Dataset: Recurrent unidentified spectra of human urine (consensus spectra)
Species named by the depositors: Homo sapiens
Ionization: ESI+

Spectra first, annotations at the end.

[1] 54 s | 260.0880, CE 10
114.0664:27[C4H8N3O+] 147.1130:1 214.1075:1 242.0773:4[C9H12N3O5+ loss of H2O] 260.0881:100[C9H14N3O6+ (precursor)]
[2] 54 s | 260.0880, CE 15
114.0664:100[C4H8N3O+] 129.1025:2 147.1130:2 198.0875:2 214.1076:2 216.1134:1 242.0774:11[C9H12N3O5+ loss of H2O] 242.1386:1 260.0881:94[C9H14N3O6+ (precursor)]
[3] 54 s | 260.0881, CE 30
84.0810:3 86.0603:2 109.0762:1 113.0587:3 114.0665:100[C4H8N3O+] 129.1025:2 130.0865:2 180.0771:1 216.1135:1 224.1285:1 242.0775:2 242.1391:3 260.0884:2[C9H14N3O6+ (precursor)]
[4] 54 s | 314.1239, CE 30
73.0285:2 85.0287:2 114.0665:2 121.0651:3 124.0871:2 136.0760:2 138.0549:2 138.0916:100[C8H12NO+] 139.0505:4 141.0186:3 146.0271:1 192.0328:4 193.0362:4 286.0591:2
[5] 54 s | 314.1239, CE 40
84.0811:6[C5H10N+] 96.0447:4 110.0716:6 114.0664:6 121.0651:9[C8H9O+] 123.0680:7 124.0871:5 138.0552:6[C7H8NO2+] 138.0916:100[C8H12NO+] 139.0504:17 146.0270:3 187.1080:9 192.0328:5 193.0365:6
[6] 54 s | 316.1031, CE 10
88.0395:1 122.0603:9[C7H8NO+] 130.0502:4[C5H8NO3+] 139.0505:2 140.0344:1 140.0708:63[C7H10NO2+] 179.0342:2 182.0449:1 196.0607:1 238.0712:1 273.0270:2 298.0916:1 316.1029:100[C13H18NO8+ (precursor)]
[7] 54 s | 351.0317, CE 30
74.0058:3 110.0600:5[C6H8NO+] 112.0215:2 120.0113:15[C3H6NO2S+] 136.0392:5[C7H6NO2+] 140.0164:6[C6H6NOS+] 142.0320:8[C6H8NOS+] 154.0498:9[C7H8NO3+] 158.0270:6[C6H8NO2S+] 177.9991:3 186.0219:100[C7H8NO3S+] 187.0254:2 188.0376:21[C7H10NO3S+] 230.0118:5[C8H8NO5S+]
[8] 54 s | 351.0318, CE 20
110.0601:4[C6H8NO+] 120.0114:10[C3H6NO2S+] 136.0394:3 142.0322:3 153.9992:3 154.0500:13[C7H8NO3+] 177.9992:4 186.0221:100[C7H8NO3S+] 188.0377:24[C7H10NO3S+] 230.0119:3 261.0364:5[C9H13N2O3S2+ loss of C2H2O4] 307.0419:8[C10H15N2O5S2+ loss of CO2] 351.0318:1[C11H15N2O7S2+ (precursor)]
[9] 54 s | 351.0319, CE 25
110.0600:5[C6H8NO+] 120.0113:12[C3H6NO2S+] 136.0393:4 140.0165:2 142.0321:5[C6H8NOS+] 153.9991:2 154.0499:11[C7H8NO3+] 158.0270:2 177.9991:3 186.0220:100[C7H8NO3S+] 188.0376:23[C7H10NO3S+] 230.0119:4[C8H8NO5S+] 261.0362:2 307.0418:2
[10] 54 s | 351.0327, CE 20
110.0604:4 120.0118:10[C3H6NO2S+] 136.0398:3 153.9996:3 154.0503:13[C7H8NO3+] 177.9995:4 186.0224:100[C7H8NO3S+] 188.0381:24[C7H10NO3S+] 230.0123:3 231.0981:3 261.0370:6[C9H13N2O3S2+ loss of C2H2O4] 271.0132:3 307.0423:9[C10H15N2O5S2+ loss of CO2] 332.9690:5
[11] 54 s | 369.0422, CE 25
110.0599:5[C6H8NO+] 120.0113:13[C3H6NO2S+] 142.0320:4 153.9990:4 154.0498:11[C7H8NO3+] 177.9991:8 186.0219:100[C7H8NO3S+] 188.0375:27[C7H10NO3S+] 193.0970:4 241.0312:5[C6H13N2O4S2+] 248.0223:48[C8H10NO6S+] 250.0380:11[C8H12NO6S+] 261.0362:4 307.0419:5[C10H15N2O5S2+ loss of CH2O3]
[12] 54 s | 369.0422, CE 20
110.0601:4[C6H8NO+] 120.0114:9[C3H6NO2S+] 153.9992:5 154.0499:14[C7H8NO3+] 177.9992:6 186.0220:100[C7H8NO3S+] 188.0377:25[C7H10NO3S+] 232.0276:3 241.0314:4 248.0225:29[C8H10NO6S+] 250.0382:7[C8H12NO6S+] 261.0364:10 307.0419:19[C10H15N2O5S2+ loss of CH2O3] 351.0317:7[C11H15N2O7S2+ loss of H2O]
[13] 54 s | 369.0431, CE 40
74.0062:17[C2H4NS+] 101.0237:14[C4H5O3+] 120.0118:30[C3H6NO2S+] 120.9958:25[C3H5O3S+] 122.0274:19[C3H8NO2S+] 140.0169:17[C6H6NOS+] 142.0326:18[C6H8NOS+] 151.9839:10[C3H6NO2S2+] 156.0118:17[C6H6NO2S+] 158.0275:15[C6H8NO2S+] 186.0224:100[C7H8NO3S+] 188.0381:16[C7H10NO3S+] 202.0174:16[C7H8NO4S+] 248.0229:51[C8H10NO6S+]
[14] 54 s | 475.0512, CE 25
114.0664:2 238.9979:3 283.0242:22 301.0347:100[C15H9O7+] 319.0453:20[C15H11O8+] 343.0454:4[C17H11O8+] 369.0609:11[C19H13O8+] 371.0402:9[C18H11O9+] 389.0509:2 395.0401:6[C20H11O9+ loss of CH4O4] 413.0508:3 439.0300:3 457.0406:4 475.0513:1[C21H15O13+ (precursor)]
[15] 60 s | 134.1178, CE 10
74.0239:1 86.0967:12[C5H12N+ loss of CH4O2] 88.0396:1 90.9803:1 116.1072:1[C6H14NO+ loss of H2O] 134.1178:100[C6H16NO2+ (precursor)]
[16] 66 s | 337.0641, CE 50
84.0441:4[C4H6NO+] 98.0346:5[C3H4N3O+] 98.9839:15 114.0660:4 126.0296:15[C4H4N3O2+] 141.0405:33 152.0088:14 160.0755:4 169.0354:100[C5H5N4O3+] 170.0194:7[C5H4N3O4+] 170.9139:4 171.9217:8 238.9291:7 256.9402:11
[17] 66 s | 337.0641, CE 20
98.9840:4 114.0660:2 126.0547:2 133.0605:1 160.0756:2 169.0354:100[C5H5N4O3+] 170.0389:3 173.0207:5 263.0328:2 318.8959:2 319.9241:1
[18] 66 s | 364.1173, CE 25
114.0369:6[C5H8NS+] 114.0547:7[C5H8NO2+] 168.0653:14[C8H10NO3+] 177.0326:8[C5H9N2O3S+] 186.0759:100[C8H12NO4+] 200.0374:14[C8H10NO3S+] 217.0640:36[C8H13N2O3S+] 218.0480:19[C8H12NO4S+] 243.0797:43[C10H15N2O3S+] 244.0637:28[C10H14NO4S+] 289.0851:7[C11H17N2O5S+ loss of C2H5NO2] 329.0801:20[C13H17N2O6S+ loss of H2O + NH3] 346.1067:17[C13H20N3O6S+ loss of H2O] 364.1172:6[C13H22N3O7S+ (precursor)]
[19] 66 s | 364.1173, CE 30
114.0367:11[C5H8NS+] 114.0544:11[C5H8NO2+] 142.0493:6[C6H8NO3+] 168.0651:18[C8H10NO3+] 170.0807:7[C8H12NO3+] 177.0324:9 186.0757:100[C8H12NO4+] 200.0372:14[C8H10NO3S+] 217.0638:26[C8H13N2O3S+] 218.0478:16[C8H12NO4S+] 243.0794:39[C10H15N2O3S+] 244.0635:29[C10H14NO4S+] 329.0799:8[C13H17N2O6S+ loss of H2O + NH3] 346.1065:6[C13H20N3O6S+ loss of H2O]
[20] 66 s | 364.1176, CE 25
136.0395:12[C7H6NO2+] 168.0657:12[C8H10NO3+] 177.9993:11[C4H4NO7+] 186.0763:100[C8H12NO4+] 200.0378:14[C8H10NO3S+] 217.0643:33[C8H13N2O3S+] 218.0484:28[C8H12NO4S+] 243.0436:20[C9H11N2O4S+] 243.0800:46[C10H15N2O3S+] 244.0640:39[C10H14NO4S+] 245.0593:10[C9H13N2O4S+] 289.0856:11[C11H17N2O5S+ loss of C2H5NO2] 329.0805:22[C13H17N2O6S+ loss of H2O + NH3] 346.1070:17[C13H20N3O6S+ loss of H2O]

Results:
1 (260.0880): The ion is C9H14N3O6+. Confidence 0.95.
2 (260.0880): The ion is C9H14N3O6+. Confidence 0.95.
3 (260.0881): The ion is C9H14N3O6+.
4 (314.1239): C14H20NO7+; most likely C14H19NO7 as [M+H]+. No structure assigned.
5 (314.1239): C14H20NO7+; most likely C14H19NO7 as [M+H]+. No structure assigned.
6 (316.1031): C13H18NO8+; most likely C13H17NO8 as [M+H]+. No structure assigned. Confidence 0.88.
Chance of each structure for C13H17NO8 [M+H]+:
0.10 Cc1c(OC2OC(C(=O)O)C(O)C(O)C2O)c(=O)ccn1C
0.06 Nc1cc(CO)ccc1OC1OC(C(=O)O)C(O)C(O)C1O
0.84 not listed
7 (351.0317): C11H15N2O7S2+; most likely C11H14N2O7S2 as [M+H]+. No structure assigned. Confidence 0.95.
8 (351.0318): C11H15N2O7S2+; most likely C11H14N2O7S2 as [M+H]+. No structure assigned. Confidence 0.95.
9 (351.0319): C11H15N2O7S2+; most likely C11H14N2O7S2 as [M+H]+. No structure assigned. Class: Carboxylic acids and derivatives. Confidence 0.95.
10 (351.0327): C11H15N2O7S2+; most likely C11H14N2O7S2 as [M+H]+. No structure assigned.
11 (369.0422): C11H17N2O8S2+; most likely C11H16N2O8S2 as [M+H]+. No structure assigned. Class: Carboxylic acids and derivatives. Confidence 0.99.
12 (369.0422): C11H17N2O8S2+; most likely C11H16N2O8S2 as [M+H]+. No structure assigned. Class: Carboxylic acids and derivatives.
13 (369.0431): C11H17N2O8S2+; most likely C11H16N2O8S2 as [M+H]+. No structure assigned. Confidence 0.96.
14 (475.0512): Formula only (level 4): ion C21H15O13+; adduct uncertain.
15 (134.1178): The ion is C6H16NO2+.
16 (337.0641): The ion is C10H9N8O6+.
17 (337.0641): The ion is C10H9N8O6+.
18 (364.1173): C13H22N3O7S+; most likely C13H21N3O7S as [M+H]+. No structure assigned.
19 (364.1173): C13H22N3O7S+; most likely C13H21N3O7S as [M+H]+. No structure assigned. Confidence 0.92.
20 (364.1176): C13H22N3O7S+; most likely C13H21N3O7S as [M+H]+. No structure assigned.
